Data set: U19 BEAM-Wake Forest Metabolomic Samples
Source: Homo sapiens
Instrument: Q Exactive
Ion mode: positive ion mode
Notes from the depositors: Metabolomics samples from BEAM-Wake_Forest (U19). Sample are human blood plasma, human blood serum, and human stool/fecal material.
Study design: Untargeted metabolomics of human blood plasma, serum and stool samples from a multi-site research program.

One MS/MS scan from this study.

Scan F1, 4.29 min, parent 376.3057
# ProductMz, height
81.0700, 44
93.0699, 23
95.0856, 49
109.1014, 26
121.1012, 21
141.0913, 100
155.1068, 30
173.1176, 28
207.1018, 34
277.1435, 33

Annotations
F1 (376.3057): Composition C20H42NO5+; not identified further.
Assigned peaks: 173.1176 = C9H17O3+; 155.1068 = C9H15O2+; 141.0913 = C8H13O2+; 121.1012 = C9H13+; 109.1014 = C8H13+; 95.0856 = C7H11+; 93.0699 = C7H9+; 81.0700 = C6H9+
Chance of each structure for C20H38O5 [M+NH4]+: 13,14-dihydro Prostaglandin F1-alpha, CCCCCC(O)CCC1C(O)CC(O)C1CCCCCCC(=O)O (32%); CCCCCC(O)CCC1C(CCCCCCC(=O)O)CC(O)C1O (8%); other (60%)
